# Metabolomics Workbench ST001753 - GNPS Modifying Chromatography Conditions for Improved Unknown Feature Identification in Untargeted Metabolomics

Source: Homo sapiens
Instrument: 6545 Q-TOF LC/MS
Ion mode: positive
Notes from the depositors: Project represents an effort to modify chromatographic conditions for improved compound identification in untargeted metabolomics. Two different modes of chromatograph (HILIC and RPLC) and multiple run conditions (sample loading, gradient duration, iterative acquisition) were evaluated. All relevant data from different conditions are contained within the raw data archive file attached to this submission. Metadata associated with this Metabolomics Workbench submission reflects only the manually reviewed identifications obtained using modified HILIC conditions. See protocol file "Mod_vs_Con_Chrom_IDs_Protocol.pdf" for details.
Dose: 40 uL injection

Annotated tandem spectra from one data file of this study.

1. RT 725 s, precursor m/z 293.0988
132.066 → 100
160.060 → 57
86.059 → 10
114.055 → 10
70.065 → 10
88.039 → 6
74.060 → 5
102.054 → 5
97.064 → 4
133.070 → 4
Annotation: Fragment formulas: 160.060 C6H10NO4+, 132.066 C5H10NO3+, 114.055 C5H8NO2+, 86.059 C4H8NO+. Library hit: EDTA; C10H16N2O8; [M+H]+; O=C(O)CN(CCN(CC(=O)O)CC(=O)O)CC(=O)O.

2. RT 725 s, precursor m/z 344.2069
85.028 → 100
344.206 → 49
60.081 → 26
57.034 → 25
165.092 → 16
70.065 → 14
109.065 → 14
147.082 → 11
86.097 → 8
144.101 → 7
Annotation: Assigned ions: 85.028 C4H5O2+, 70.065 C4H8N+, 60.081 C3H10N+, 57.034 C3H5O+. acylcarnitine; CAR 10:2;O2; C17H29NO6; [M+H]+.

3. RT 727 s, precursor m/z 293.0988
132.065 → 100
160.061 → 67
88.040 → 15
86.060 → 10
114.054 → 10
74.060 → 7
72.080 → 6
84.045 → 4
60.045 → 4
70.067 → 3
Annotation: Peaks explained: 160.061 C6H10NO4+, 132.065 C5H10NO3+. Putatively EDTA (C10H16N2O8, [M+H]+): O=C(O)CN(CCN(CC(=O)O)CC(=O)O)CC(=O)O

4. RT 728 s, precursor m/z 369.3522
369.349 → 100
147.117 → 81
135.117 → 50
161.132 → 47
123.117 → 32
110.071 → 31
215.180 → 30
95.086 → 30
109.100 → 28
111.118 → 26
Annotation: Assigned ions: 161.132 C12H17+, 147.117 C11H15+, 135.117 C10H15+. Level 4: C27H45+.

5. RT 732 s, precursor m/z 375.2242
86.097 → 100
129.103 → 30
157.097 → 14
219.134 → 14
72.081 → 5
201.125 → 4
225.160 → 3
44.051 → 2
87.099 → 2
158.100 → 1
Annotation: Peaks explained: 157.097 C7H13N2O2+, 129.103 C6H13N2O+, 86.097 C5H12N+. Ion C16H31N4O6+, likely [M+H]+ of C16H30N4O6; structure open. Likely class: Polypeptides.
Possible structures for C16H30N4O6 [M+H]+ (probability): CC(C)CC(NC(=O)C(NC(=O)CN)C(C)C)C(=O)NC(CO)C(=O)O (in silico): 0.06; CCC(C)C(NC(=O)C(NC(=O)CN)C(C)C)C(=O)NC(CO)C(=O)O (in silico): 0.04; none of these: 0.90

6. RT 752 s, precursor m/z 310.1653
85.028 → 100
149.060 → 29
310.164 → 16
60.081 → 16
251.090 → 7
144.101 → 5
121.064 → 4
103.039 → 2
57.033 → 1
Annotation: Fragments: 251.090 C13H15O5+, 149.060 C9H9O2+, 85.028 C4H5O2+, 60.081 C3H10N+. The ion is C16H24NO5+.

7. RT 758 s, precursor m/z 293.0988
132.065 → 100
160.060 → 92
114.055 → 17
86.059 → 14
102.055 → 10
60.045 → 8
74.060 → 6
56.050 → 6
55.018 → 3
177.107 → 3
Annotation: Main product ions: 160.060 C6H10NO4+, 132.065 C5H10NO3+, 114.055 C5H8NO2+, 86.059 C4H8NO+. Neutral formula C10H16N2O8 ([M+H]+); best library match EDTA, SMILES C(=O)(O)CN(CCN(CC(=O)O)CC(=O)O)CC(=O)O. Compound class: Organic acids and derivatives / Carboxylic acids and derivatives.

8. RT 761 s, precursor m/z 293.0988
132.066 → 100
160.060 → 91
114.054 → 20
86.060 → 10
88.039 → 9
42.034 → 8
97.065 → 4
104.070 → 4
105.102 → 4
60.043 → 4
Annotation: Fragments: 160.060 C6H10NO4+, 132.066 C5H10NO3+, 114.054 C5H8NO2+, 104.070 C4H10NO2+, 88.039 C3H6NO2+, 86.060 C4H8NO+. C10H16N2O8, seen as [M+H]+. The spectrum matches EDTA, O=C(O)CN(CCN(CC(=O)O)CC(=O)O)CC(=O)O (MSI level 2).

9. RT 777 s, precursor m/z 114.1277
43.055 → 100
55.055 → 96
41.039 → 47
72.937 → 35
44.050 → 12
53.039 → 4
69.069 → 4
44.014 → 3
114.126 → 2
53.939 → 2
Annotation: Peaks explained: 55.055 C4H7+, 43.055 C3H7+. The ion is C7H16N+.

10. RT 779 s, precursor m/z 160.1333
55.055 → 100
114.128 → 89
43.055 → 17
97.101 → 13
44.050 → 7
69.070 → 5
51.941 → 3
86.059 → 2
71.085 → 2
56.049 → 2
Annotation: Fragments: 114.128 C7H16N+, 97.101 C7H13+, 69.070 C5H9+, 55.055 C4H7+, 44.050 C2H6N+, 43.055 C3H7+. The ion is C8H18NO2+.

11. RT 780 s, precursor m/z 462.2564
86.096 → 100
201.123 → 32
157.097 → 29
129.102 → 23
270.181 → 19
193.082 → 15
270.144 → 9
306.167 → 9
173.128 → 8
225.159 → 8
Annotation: Ion C19H36N5O8+, likely [M+H]+ of C19H35N5O8; structure open.

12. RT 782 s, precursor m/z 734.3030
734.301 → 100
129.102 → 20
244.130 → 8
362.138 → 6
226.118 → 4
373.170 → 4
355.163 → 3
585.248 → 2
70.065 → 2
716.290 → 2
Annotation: Assigned ions: 716.290 C29H46N7O12S+, 226.118 C10H16N3O3+, 129.102 C6H13N2O+, 70.065 C4H8N+. Ion C29H48N7O13S+, likely [M+H]+ of C29H47N7O13S; structure open.

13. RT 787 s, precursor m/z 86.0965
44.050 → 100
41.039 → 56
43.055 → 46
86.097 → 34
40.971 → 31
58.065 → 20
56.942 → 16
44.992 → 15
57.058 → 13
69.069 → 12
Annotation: Main product ions: 44.050 C2H6N+, 43.055 C3H7+, 41.039 C3H5+. Ion C5H12N+, likely [M+H]+ of C5H11N; structure open.

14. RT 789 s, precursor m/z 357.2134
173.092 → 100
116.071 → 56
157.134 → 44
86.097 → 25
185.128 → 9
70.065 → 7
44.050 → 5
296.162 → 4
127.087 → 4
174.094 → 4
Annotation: Main product ions: 173.092 C7H13N2O3+, 116.071 C5H10NO2+. Ion C16H29N4O5+, likely [M+H]+ of C16H28N4O5; structure open. Likely class: Polypeptides.
Possible structures for C16H28N4O5 [M+H]+ (probability): CC(C)CC(NC(=O)C(C)N)C(=O)NCC(=O)N1CCCC1C(=O)O (in silico): 0.10; none of these: 0.90

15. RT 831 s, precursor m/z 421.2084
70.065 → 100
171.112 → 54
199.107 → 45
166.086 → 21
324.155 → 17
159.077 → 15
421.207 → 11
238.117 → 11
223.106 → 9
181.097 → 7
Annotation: Fragment formulas: 199.107 C9H15N2O3+, 171.112 C8H15N2O2+, 70.065 C4H8N+. Ion C20H29N4O6+, likely [M+H]+ of C20H28N4O6; structure open. Likely class: Polypeptides.
Possible structures for C20H28N4O6 [M+H]+ (probability): CC(O)C(NC(=O)C1CCCN1)C(=O)NCC(=O)NC(Cc1ccccc1)C(=O)O (in silico): 0.22; none of these: 0.78

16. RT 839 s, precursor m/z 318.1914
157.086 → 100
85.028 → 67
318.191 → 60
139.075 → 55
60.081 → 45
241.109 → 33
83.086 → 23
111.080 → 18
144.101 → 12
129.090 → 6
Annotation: Assigned ions: 157.086 C8H13O3+, 139.075 C8H11O2+, 111.080 C7H11O+, 85.028 C4H5O2+, 83.086 C6H11+, 60.081 C3H10N+. CAR 8:1;O2, C15H27NO6, [M+H]+; acylcarnitine by its class-specific fragments.

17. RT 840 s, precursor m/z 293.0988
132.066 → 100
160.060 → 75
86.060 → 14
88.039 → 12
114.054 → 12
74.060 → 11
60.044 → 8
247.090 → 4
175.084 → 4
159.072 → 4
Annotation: Assigned ions: 160.060 C6H10NO4+, 132.066 C5H10NO3+, 88.039 C3H6NO2+, 86.060 C4H8NO+. Level 2: EDTA | C10H16N2O8 | [M+H]+ | O=C(O)CN(CCN(CC(=O)O)CC(=O)O)CC(=O)O. Compound class: Carboxylic acids and derivatives.

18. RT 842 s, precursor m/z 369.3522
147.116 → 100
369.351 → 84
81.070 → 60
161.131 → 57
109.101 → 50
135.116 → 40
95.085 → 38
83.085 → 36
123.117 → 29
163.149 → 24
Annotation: Main product ions: 161.131 C12H17+, 147.116 C11H15+, 81.070 C6H9+. The ion is C27H45+. Likely class: Steroids and steroid derivatives.
Possible structures (probability): Cholestan-3-One, CC(C)CCCC(C)C1CCC2C3CCC4CC(=O)CCC4(C)C3CCC12C as [M+H-H2O]+: 0.18; 5-beta-cholestan-3-beta,6-beta-diol, CC(C)CCCC(C)C1CCC2C3CC(O)C4CC(O)CCC4(C)C3CCC12C as [M+H-2H2O]+: 0.07; 5beta-cholestane-3alpha,7alpha-diol, CC(C)CCCC(C)C1CCC2C3C(O)CC4CC(O)CCC4(C)C3CCC12C as [M+H-2H2O]+: 0.06; 5alpha-Hydroxycholesterol, CC(C)CCCC(C)C1CCC2C3CCC4(O)CC(O)CCC4(C)C3CCC12C as [M+H-2H2O]+: 0.06; CC(C)CCCC(C)C1CCC2C3CCC4CC(O)CC(O)C4(C)C3CCC12C as [M+H-2H2O]+: 0.05; none of these: 0.58

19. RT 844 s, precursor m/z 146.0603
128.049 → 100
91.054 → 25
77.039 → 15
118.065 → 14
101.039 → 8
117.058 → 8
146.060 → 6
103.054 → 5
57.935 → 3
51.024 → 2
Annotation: Assigned ions: 128.049 C9H6N+, 91.054 C7H7+, 77.039 C6H5+. The ion is C9H8NO+. Likely class: Isoquinolines and derivatives.

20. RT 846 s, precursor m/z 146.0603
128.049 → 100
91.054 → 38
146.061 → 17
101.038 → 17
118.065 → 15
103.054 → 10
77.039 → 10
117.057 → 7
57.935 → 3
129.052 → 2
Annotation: Assigned ions: 128.049 C9H6N+, 101.038 C8H5+, 91.054 C7H7+. The ion is C9H8NO+.

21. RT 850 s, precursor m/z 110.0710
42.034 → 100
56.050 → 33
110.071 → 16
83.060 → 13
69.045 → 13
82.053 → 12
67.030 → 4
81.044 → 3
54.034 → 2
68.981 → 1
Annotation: Fragment formulas: 83.060 C4H7N2+, 56.050 C3H6N+, 42.034 C2H4N+. Ion C5H8N3+, likely [M+H]+ of C5H7N3; structure open.

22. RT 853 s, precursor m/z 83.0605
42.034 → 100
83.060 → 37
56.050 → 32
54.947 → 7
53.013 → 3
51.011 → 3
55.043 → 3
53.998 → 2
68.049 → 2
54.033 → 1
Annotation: Fragments: 56.050 C3H6N+, 42.034 C2H4N+. The ion is C4H7N2+.

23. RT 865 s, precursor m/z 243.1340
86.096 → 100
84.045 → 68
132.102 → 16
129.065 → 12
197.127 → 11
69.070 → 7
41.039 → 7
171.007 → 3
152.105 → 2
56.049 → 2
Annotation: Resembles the [M+H]+ spectrum of Pyroglutamylvaline (CC(C)C(NC(=O)C1CCC(=O)N1)C(=O)O, m/z 229.1183); the precursor differs by +CH2. So [M+H]+ of C11H18N2O4. Treat the relationship as a lead only.

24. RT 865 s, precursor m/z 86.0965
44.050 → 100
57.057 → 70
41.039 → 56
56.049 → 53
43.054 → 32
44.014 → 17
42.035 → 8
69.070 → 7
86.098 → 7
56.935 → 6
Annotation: Main product ions: 56.049 C3H6N+, 44.050 C2H6N+, 41.039 C3H5+. Ion C5H12N+, likely [M+H]+ of C5H11N; structure open.

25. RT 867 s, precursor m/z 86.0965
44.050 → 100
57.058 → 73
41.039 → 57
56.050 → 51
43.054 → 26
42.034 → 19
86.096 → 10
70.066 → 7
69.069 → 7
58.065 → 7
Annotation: Main product ions: 56.050 C3H6N+, 44.050 C2H6N+, 41.039 C3H5+. The ion is C5H12N+.

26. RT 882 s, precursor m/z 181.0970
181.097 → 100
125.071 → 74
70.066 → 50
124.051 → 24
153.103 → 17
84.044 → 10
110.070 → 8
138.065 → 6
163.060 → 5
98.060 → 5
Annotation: Peaks explained: 125.071 C6H9N2O+, 70.066 C4H8N+. The ion is C9H13N2O2+.

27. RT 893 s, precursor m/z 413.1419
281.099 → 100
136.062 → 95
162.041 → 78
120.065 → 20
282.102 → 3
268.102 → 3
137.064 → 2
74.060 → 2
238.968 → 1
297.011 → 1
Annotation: [M+H]+ of N6-Threonylcarbamoyladenosine (C15H20N6O8); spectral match. C1(O)C(O)C(CO)OC1n1cnc2c(NC(=O)NC(C(=O)O)C(C)O)ncnc21

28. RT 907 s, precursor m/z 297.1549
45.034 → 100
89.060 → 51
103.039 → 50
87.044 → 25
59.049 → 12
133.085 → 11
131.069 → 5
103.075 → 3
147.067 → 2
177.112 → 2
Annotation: Main product ions: 133.085 C6H13O3+, 103.039 C4H7O3+, 89.060 C4H9O2+, 87.044 C4H7O2+, 59.049 C3H7O+, 45.034 C2H5O+. Ion C12H25O8+, likely [M+H]+ of C12H24O8; structure open.

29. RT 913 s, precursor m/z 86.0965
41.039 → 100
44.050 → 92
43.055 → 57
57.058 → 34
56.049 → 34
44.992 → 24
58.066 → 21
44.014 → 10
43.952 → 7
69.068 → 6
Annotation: Main product ions: 58.066 C3H8N+, 56.049 C3H6N+, 44.050 C2H6N+, 43.055 C3H7+, 41.039 C3H5+. Ion C5H12N+, likely [M+H]+ of C5H11N; structure open.

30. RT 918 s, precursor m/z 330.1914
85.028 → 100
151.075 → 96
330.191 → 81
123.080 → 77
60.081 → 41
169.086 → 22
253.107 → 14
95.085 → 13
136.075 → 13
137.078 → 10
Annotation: Fragment formulas: 151.075 C9H11O2+, 85.028 C4H5O2+. [M+H]+ of CAR 9:2;O2, C16H27NO6 (rule-based lipid annotation).

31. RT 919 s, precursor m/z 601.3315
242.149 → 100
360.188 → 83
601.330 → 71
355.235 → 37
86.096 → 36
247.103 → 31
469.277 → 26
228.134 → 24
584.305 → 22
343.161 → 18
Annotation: Fragments: 469.277 C21H37N6O6+, 360.188 C14H26N5O6+, 247.103 C8H15N4O5+, 242.149 C11H20N3O3+, 228.134 C10H18N3O3+, 86.096 C5H12N+. Ion C25H45N8O9+, likely [M+H]+ of C25H44N8O9; structure open. Likely class: Polypeptides.

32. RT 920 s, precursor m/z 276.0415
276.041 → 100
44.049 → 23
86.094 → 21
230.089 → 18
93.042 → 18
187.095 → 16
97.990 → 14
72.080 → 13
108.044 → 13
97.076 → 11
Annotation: Ion C10H11N3NaO3S+, likely [M+Na]+ of C10H11N3O3S; structure open. Likely class: Benzene and substituted derivatives. Another ion of the same compound would help confirm this.

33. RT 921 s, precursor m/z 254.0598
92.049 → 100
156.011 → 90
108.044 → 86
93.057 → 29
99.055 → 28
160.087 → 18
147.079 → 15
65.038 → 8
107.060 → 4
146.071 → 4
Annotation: Fragment formulas: 156.011 C6H6NO2S+, 108.044 C6H6NO+, 92.049 C6H6N+. Ion C10H12N3O3S+, likely [M+H]+ of C10H11N3O3S; structure open. Likely class: Benzene and substituted derivatives.

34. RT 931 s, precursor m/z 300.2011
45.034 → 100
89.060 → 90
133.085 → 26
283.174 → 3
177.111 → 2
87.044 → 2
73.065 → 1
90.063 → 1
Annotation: Fragment formulas: 133.085 C6H13O3+, 89.060 C4H9O2+, 45.034 C2H5O+. Hexaethylene glycol, OCCOCCOCCOCCOCCOCCO; C12H26O7, [M+NH4]+. No standard was run.
Possible structures for C12H26O7 [M+NH4]+ (probability): Hexaethylene glycol, OCCOCCOCCOCCOCCOCCO: 0.91; none of these: 0.09

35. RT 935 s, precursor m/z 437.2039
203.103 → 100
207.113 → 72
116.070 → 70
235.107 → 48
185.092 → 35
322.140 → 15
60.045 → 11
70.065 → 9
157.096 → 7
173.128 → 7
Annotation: Ion C20H29N4O7+, likely [M+H]+ of C20H28N4O7; structure open. Likely class: Polypeptides.
Possible structures for C20H28N4O7 [M+H]+ (probability): NC(CO)C(=O)NC(Cc1ccccc1)C(=O)NC(CO)C(=O)N1CCCC1C(=O)O (in silico): 0.17; none of these: 0.83

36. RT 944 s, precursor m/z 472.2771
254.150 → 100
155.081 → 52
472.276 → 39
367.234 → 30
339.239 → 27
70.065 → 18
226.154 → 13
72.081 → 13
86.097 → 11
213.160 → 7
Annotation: Fragment formulas: 254.150 C12H20N3O3+, 155.081 C7H11N2O2+. Ion C21H38N5O7+, likely [M+H]+ of C21H37N5O7; structure open. Likely class: Polypeptides.
Possible structures for C21H37N5O7 [M+H]+ (probability): CCC(C)C(NC(=O)C(NC(=O)CNC(=O)C1CCCN1)C(C)C)C(=O)NC(CO)C(=O)O (in silico): 0.10; CC(C)CC(NC(=O)C(NC(=O)CNC(=O)C1CCCN1)C(C)C)C(=O)NC(CO)C(=O)O (in silico): 0.04; none of these: 0.86

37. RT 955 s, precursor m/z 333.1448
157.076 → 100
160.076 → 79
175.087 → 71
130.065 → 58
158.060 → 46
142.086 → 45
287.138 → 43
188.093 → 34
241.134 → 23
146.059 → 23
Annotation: Fragments: 175.087 C10H11N2O+, 160.076 C10H10NO+, 157.076 C10H9N2+, 130.065 C9H8N+. Ion C17H21N2O5+, likely [M+H]+ of C17H20N2O5; structure open.
Possible structures for C17H20N2O5 [M+H]+ (probability): CC(C)CC1(C(=O)O)NC(C(=O)O)CC12C(=O)Nc1ccccc12 (in silico): 0.12; none of these: 0.88

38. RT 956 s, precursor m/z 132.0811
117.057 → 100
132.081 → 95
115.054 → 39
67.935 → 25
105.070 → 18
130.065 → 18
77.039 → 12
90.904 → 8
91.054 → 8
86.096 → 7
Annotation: Fragment formulas: 115.054 C9H7+, 105.070 C8H9+, 91.054 C7H7+, 77.039 C6H5+. The ion is C9H10N+.
